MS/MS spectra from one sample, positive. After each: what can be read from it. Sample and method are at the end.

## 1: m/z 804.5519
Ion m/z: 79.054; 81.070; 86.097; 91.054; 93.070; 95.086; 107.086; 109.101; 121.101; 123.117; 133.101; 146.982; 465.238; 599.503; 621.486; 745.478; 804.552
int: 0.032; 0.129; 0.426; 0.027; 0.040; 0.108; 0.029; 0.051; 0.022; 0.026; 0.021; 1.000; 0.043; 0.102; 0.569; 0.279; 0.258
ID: Ion formula C44H80NNaO8P+; adduct and structure open. tR 1095 s.
Peaks:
  804.552 = precursor
  745.478 = C41H71NaO8P+ loss of C3H9N
  146.982 = C2H5NaO4P+
  109.101 = C8H13+
  95.086 = C7H11+
  86.097 = C5H12N+
  81.070 = C6H9+

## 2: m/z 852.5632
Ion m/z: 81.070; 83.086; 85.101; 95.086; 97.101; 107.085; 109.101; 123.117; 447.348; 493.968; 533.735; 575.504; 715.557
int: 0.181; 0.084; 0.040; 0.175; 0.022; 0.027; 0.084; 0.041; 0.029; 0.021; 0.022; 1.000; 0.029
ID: Level 3: PI 34:2 | C43H79O13P | [M+NH4]+. tR 1093 s.
Peaks:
  575.504 = C37H67O4+
  123.117 = C9H15+
  109.101 = C8H13+
  95.086 = C7H11+
  83.086 = C6H11+
  81.070 = C6H9+

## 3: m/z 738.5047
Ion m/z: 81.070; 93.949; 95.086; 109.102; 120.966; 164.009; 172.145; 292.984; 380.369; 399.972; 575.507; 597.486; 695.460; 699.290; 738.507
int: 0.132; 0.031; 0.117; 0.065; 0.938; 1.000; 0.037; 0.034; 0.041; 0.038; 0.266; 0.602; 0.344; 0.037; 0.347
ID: C39H74NNaO8P+; most likely C39H74NO8P as [M+Na]+. No structure assigned. tR 1092 s.
Peaks:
  738.507 = precursor
  695.460 = C37H69NaO8P+ loss of C2H5N
  597.486 = C37H66NaO4+
  575.507 = C37H67O4+
  164.009 = C2H8NNaO4P+
  109.102 = C8H13+
  95.086 = C7H11+
  81.070 = C6H9+

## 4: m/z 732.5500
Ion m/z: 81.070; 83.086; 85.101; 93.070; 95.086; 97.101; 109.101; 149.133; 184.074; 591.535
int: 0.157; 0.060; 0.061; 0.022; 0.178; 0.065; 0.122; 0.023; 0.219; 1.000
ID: Ion formula C40H79NO8P+; adduct and structure open. tR 1090 s.
Peaks:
  591.535 = C38H71O4+
  184.074 = C5H15NO4P+
  109.101 = C8H13+
  97.101 = C7H13+
  95.086 = C7H11+
  85.101 = C6H13+
  83.086 = C6H11+
  81.070 = C6H9+

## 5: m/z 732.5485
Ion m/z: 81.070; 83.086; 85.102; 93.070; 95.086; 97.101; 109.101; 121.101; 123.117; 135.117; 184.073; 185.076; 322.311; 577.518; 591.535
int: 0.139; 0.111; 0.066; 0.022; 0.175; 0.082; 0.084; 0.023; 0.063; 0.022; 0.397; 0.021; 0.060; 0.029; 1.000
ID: Ion formula C40H79NO8P+; adduct and structure open. tR 1094 s.
Peaks:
  591.535 = C38H71O4+
  322.311 = C21H40NO+
  184.073 = C5H15NO4P+
  123.117 = C9H15+
  109.101 = C8H13+
  97.101 = C7H13+
  95.086 = C7H11+
  85.102 = C6H13+
  83.086 = C6H11+
  81.070 = C6H9+

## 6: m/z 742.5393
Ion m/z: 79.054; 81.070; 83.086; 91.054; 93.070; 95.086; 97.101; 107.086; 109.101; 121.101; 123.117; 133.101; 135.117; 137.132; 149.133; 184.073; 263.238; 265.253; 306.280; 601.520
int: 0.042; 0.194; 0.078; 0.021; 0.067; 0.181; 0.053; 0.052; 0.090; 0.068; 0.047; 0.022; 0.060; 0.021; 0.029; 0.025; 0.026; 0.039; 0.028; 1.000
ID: PE 36:3, C41H76NO8P, [M+H]+; phosphatidylethanolamine by its class-specific fragments. tR 1091 s.
Peaks:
  601.520 = C39H69O4+
  135.117 = C10H15+
  123.117 = C9H15+
  121.101 = C9H13+
  109.101 = C8H13+
  107.086 = C8H11+
  97.101 = C7H13+
  95.086 = C7H11+
  93.070 = C7H9+
  83.086 = C6H11+
  81.070 = C6H9+
  79.054 = C6H7+

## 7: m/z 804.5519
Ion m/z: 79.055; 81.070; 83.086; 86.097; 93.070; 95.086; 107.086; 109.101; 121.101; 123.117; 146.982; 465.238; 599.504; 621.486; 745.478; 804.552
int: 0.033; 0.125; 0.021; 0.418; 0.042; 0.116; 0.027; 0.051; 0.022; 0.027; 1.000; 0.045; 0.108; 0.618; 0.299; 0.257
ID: Ion formula C44H80NNaO8P+; adduct and structure open. tR 1090 s.
Peaks:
  804.552 = precursor
  745.478 = C41H71NaO8P+ loss of C3H9N
  146.982 = C2H5NaO4P+
  109.101 = C8H13+
  95.086 = C7H11+
  93.070 = C7H9+
  86.097 = C5H12N+
  81.070 = C6H9+

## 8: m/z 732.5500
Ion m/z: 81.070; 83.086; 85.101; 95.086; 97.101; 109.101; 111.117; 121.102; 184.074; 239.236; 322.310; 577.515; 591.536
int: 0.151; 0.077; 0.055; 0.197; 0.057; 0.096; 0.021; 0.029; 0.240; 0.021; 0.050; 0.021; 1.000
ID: Ion formula C40H79NO8P+; adduct and structure open. tR 1090 s.
Peaks:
  591.536 = C38H71O4+
  322.310 = C21H40NO+
  184.074 = C5H15NO4P+
  109.101 = C8H13+
  97.101 = C7H13+
  95.086 = C7H11+
  85.101 = C6H13+
  83.086 = C6H11+
  81.070 = C6H9+

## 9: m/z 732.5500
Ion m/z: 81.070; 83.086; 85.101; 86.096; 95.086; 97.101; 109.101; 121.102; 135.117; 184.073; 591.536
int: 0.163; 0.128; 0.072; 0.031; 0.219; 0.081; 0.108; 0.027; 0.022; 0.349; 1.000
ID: Ion formula C40H79NO8P+; adduct and structure open. tR 1095 s.
Peaks:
  591.536 = C38H71O4+
  184.073 = C5H15NO4P+
  109.101 = C8H13+
  97.101 = C7H13+
  95.086 = C7H11+
  85.101 = C6H13+
  83.086 = C6H11+
  81.070 = C6H9+

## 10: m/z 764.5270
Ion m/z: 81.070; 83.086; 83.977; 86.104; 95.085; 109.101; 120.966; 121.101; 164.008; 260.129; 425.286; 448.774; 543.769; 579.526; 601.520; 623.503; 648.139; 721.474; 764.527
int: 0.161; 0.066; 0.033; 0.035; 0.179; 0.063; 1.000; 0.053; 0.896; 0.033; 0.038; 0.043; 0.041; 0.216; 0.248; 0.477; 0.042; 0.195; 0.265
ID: PE 38:6, C43H74NO8P, [M+H]+; phosphatidylethanolamine by its class-specific fragments. tR 1090 s.
Peaks:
  764.527 = precursor
  623.503 = C41H67O4+
  601.520 = C39H69O4+
  121.101 = C9H13+
  109.101 = C8H13+
  95.085 = C7H11+
  83.086 = C6H11+
  81.070 = C6H9+

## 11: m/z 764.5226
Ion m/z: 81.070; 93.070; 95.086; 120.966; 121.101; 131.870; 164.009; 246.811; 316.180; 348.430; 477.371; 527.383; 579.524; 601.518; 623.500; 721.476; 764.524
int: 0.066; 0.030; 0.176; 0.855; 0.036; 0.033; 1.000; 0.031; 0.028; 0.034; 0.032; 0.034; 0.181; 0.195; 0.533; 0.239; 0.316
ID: C41H76NNaO8P+; most likely C41H76NO8P as [M+Na]+. No structure assigned. Likely class: Glycerophospholipids. tR 1091 s.
Peaks:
  764.524 = precursor
  721.476 = C39H71NaO8P+ loss of C2H5N
  623.500 = C39H68NaO4+
  164.009 = C2H8NNaO4P+
  95.086 = C7H11+
  81.070 = C6H9+

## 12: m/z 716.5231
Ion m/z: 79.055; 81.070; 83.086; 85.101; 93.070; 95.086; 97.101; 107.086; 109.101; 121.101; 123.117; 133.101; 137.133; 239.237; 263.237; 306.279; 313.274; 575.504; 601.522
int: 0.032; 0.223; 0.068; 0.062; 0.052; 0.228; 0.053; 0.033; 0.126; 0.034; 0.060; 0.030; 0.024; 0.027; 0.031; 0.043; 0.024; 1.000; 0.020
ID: Lipid: PE 34:2 (C39H74NO8P, [M+H]+). Sum composition; the individual chains are not resolved. tR 1093 s.
Peaks:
  575.504 = C37H67O4+
  306.279 = C20H36NO+
  123.117 = C9H15+
  109.101 = C8H13+
  97.101 = C7H13+
  95.086 = C7H11+
  93.070 = C7H9+
  85.101 = C6H13+
  83.086 = C6H11+
  81.070 = C6H9+

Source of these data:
Organism: Serratia plymuthica
MS platform: Q-Exactive
Preparation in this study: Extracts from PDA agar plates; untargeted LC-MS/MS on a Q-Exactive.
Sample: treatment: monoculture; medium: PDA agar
Dataset: Fusarium - Serratia Interaction
Keywords: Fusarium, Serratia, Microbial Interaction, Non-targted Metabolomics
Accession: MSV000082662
